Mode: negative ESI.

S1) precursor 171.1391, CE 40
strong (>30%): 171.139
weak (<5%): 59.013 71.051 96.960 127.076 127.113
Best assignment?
C10H19O2-; most likely C10H20O2 as [M-H]-. No structure assigned. Estimated probability 0.98. Retention 924 s.
Peak assignments: 171.139: C10H19O2- (precursor); 127.113: C8H15O- (C2H4O lost); 127.076: C7H11O2- (C3H8 lost); 71.051: C4H7O-; 59.013: C2H3O2-

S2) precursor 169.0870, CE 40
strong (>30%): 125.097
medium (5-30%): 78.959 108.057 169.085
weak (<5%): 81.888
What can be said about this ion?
C9H13O3-; most likely C9H14O3 as [M-H]-. No structure assigned. Estimated probability 0.91. Retention 925 s.
Peak assignments: 125.097: C8H13O- (CO2 lost)

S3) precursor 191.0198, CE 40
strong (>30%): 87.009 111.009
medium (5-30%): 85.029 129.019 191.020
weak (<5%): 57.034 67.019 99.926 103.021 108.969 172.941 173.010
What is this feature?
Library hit: Citric acid; C6H8O7; [M-H]-; O=C(O)CC(O)(CC(=O)O)C(=O)O. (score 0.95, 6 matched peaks). Retention 927 s.
Peak assignments: 191.020: C6H7O7- (precursor); 173.010: C6H5O6- (H2O lost); 129.019: C5H5O4- (CH2O3 lost); 111.009: C5H3O3- (CH4O4 lost); 87.009: C3H3O3-; 85.029: C4H5O2-; 57.034: C3H5O-

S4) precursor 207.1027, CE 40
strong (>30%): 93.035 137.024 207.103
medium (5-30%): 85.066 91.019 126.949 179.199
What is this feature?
C12H15O3-; most likely C12H16O3 as [M-H]-. No structure assigned. Likely class: Benzene and substituted derivatives. Estimated probability 0.99. Retention 928 s.
Possible structures for C12H16O3 [M-H]- (probability): Isoamyl salicylate, CC(C)CCOC(=O)c1ccccc1O (32%); Amyl salicylate, CCCCCOC(=O)c1ccccc1O (21%); 2-methylbutyl 2-hydroxybenzoate, CCC(C)COC(=O)c1ccccc1O (4%); other (43%)
Peak assignments: 207.103: C12H15O3- (precursor); 137.024: C7H5O3- (C5H10 lost); 93.035: C6H5O-; 85.066: C5H9O-

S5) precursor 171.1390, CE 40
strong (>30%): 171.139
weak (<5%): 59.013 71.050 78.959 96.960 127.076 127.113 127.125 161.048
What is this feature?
C10H19O2-; most likely C10H20O2 as [M-H]-. No structure assigned. Estimated probability 0.97. Retention 934 s.
Peak assignments: 171.139: C10H19O2- (precursor); 127.113: C8H15O- (C2H4O lost); 127.076: C7H11O2- (C3H8 lost); 71.050: C4H7O-; 59.013: C2H3O2-

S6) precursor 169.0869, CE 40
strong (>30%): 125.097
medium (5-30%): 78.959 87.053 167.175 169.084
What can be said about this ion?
C9H13O3-; most likely C9H14O3 as [M-H]-. No structure assigned. Estimated probability 0.91. Retention 936 s.
Peak assignments: 125.097: C8H13O- (CO2 lost)

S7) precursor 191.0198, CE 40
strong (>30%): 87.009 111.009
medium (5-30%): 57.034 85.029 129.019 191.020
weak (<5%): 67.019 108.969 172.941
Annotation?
Citric acid, C6H8O7, [M-H]-, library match (level 2). SMILES O=C(O)CC(O)(CC(=O)O)C(=O)O. Compound class: Organic acids and derivatives / Carboxylic acids and derivatives. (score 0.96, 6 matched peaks). Retention 938 s.
Peak assignments: 191.020: C6H7O7- (precursor); 129.019: C5H5O4- (CH2O3 lost); 111.009: C5H3O3- (CH4O4 lost); 87.009: C3H3O3-; 85.029: C4H5O2-; 67.019: C4H3O-; 57.034: C3H5O-

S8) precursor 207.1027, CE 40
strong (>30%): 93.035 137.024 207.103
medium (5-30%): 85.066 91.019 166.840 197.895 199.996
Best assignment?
C12H15O3-; most likely C12H16O3 as [M-H]-. No structure assigned. Likely class: Benzene and substituted derivatives. Estimated probability 0.99. Retention 939 s.
Possible structures for C12H16O3 [M-H]- (probability): Isoamyl salicylate, CC(C)CCOC(=O)c1ccccc1O (32%); Amyl salicylate, CCCCCOC(=O)c1ccccc1O (21%); 2-methylbutyl 2-hydroxybenzoate, CCC(C)COC(=O)c1ccccc1O (4%); other (43%)
Peak assignments: 207.103: C12H15O3- (precursor); 137.024: C7H5O3- (C5H10 lost); 93.035: C6H5O-; 85.066: C5H9O-

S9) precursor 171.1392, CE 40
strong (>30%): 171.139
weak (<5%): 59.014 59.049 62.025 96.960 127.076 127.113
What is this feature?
C10H19O2-; most likely C10H20O2 as [M-H]-. No structure assigned. Estimated probability 0.97. Retention 945 s.
Peak assignments: 171.139: C10H19O2- (precursor); 127.113: C8H15O- (C2H4O lost); 127.076: C7H11O2- (C3H8 lost); 59.014: C2H3O2-

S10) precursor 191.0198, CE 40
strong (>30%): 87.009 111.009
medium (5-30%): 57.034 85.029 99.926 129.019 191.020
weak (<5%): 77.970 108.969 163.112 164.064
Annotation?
Putatively Citric acid (C6H8O7, [M-H]-): OC(=O)CC(O)(CC(=O)O)C(=O)O. Belongs to Organic acids and derivatives / Carboxylic acids and derivatives. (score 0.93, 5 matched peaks). Retention 949 s.
Peak assignments: 191.020: C6H7O7- (precursor); 129.019: C5H5O4- (CH2O3 lost); 111.009: C5H3O3- (CH4O4 lost); 87.009: C3H3O3-; 85.029: C4H5O2-; 57.034: C3H5O-

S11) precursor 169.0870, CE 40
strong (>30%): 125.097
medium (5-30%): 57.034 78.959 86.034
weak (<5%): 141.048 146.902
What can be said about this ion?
C9H13O3-; most likely C9H14O3 as [M-H]-. No structure assigned. Estimated probability 0.93. Retention 950 s.
Peak assignments: 125.097: C8H13O- (CO2 lost); 57.034: C3H5O-

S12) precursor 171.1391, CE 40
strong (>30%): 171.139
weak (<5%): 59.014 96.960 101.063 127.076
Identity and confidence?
C10H19O2-; most likely C10H20O2 as [M-H]-. No structure assigned. Estimated probability 0.99. Retention 956 s.
Peak assignments: 171.139: C10H19O2- (precursor); 127.076: C7H11O2- (C3H8 lost); 59.014: C2H3O2-

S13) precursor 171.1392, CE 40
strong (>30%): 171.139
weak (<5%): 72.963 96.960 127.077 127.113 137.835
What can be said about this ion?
C10H19O2-; most likely C10H20O2 as [M-H]-. No structure assigned. Estimated probability 0.91. Retention 967 s.
Possible structures for C10H20O2 [M-H]- (probability): 4-methyl-2-(propan-2-yl)hexanoic acid, CCC(C)CC(C(=O)O)C(C)C (15%); 2,5,5-trimethyl-2-propyl-1,3-dioxane, CCCC1(C)OCC(C)(C)CO1 (5%); 2-butan-2-yl-3-methylpentanoic acid, CCC(C)C(C(=O)O)C(C)CC (4%); 3,3,5,5-tetramethylhexanoic acid, CC(C)(C)CC(C)(C)CC(=O)O (3%); other (73%)
Peak assignments: 171.139: C10H19O2- (precursor); 127.113: C8H15O- (C2H4O lost); 127.077: C7H11O2- (C3H8 lost)

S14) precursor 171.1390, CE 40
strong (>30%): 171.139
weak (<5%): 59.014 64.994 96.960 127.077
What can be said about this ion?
C10H19O2-; most likely C10H20O2 as [M-H]-. No structure assigned. Estimated probability 0.99. Retention 978 s.
Peak assignments: 171.139: C10H19O2- (precursor); 127.077: C7H11O2- (C3H8 lost); 59.014: C2H3O2-

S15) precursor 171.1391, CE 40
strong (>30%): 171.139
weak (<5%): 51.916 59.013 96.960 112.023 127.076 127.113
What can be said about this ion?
C10H19O2-; most likely C10H20O2 as [M-H]-. No structure assigned. Estimated probability 0.95. Retention 988 s.
Peak assignments: 171.139: C10H19O2- (precursor); 127.113: C8H15O- (C2H4O lost); 127.076: C7H11O2- (C3H8 lost); 59.013: C2H3O2-

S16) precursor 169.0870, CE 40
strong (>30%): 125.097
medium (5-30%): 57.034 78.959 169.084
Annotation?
C9H13O3-; most likely C9H14O3 as [M-H]-. No structure assigned. Estimated probability 0.93. Retention 998 s.
Peak assignments: 125.097: C8H13O- (CO2 lost); 57.034: C3H5O-

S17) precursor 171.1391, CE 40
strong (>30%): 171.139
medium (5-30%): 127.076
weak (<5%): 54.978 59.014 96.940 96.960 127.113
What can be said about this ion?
C10H19O2-; most likely C10H20O2 as [M-H]-. No structure assigned. Estimated probability 0.95. Retention 999 s.
Peak assignments: 171.139: C10H19O2- (precursor); 127.113: C8H15O- (C2H4O lost); 127.076: C7H11O2- (C3H8 lost); 59.014: C2H3O2-

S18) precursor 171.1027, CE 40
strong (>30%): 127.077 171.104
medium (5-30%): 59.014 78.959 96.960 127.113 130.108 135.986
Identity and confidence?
Composition C9H15O3-; not identified further. Estimated probability 0.99. Retention 1002 s.
Peak assignments: 171.104: C9H15O3- (precursor); 127.113: C8H15O- (CO2 lost); 127.077: C7H11O2- (C2H4O lost); 59.014: C2H3O2-

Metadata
MS platform: Thermo Q Exactive HF-X Orbitrap
Sample: run type: pooled QC; method: negative ion data-dependent MS/MS; material: Blood (serum); chromatography: HILIC; SeQuant ZIC- pHILIC (150 x 2.1mm,5um)
Dataset: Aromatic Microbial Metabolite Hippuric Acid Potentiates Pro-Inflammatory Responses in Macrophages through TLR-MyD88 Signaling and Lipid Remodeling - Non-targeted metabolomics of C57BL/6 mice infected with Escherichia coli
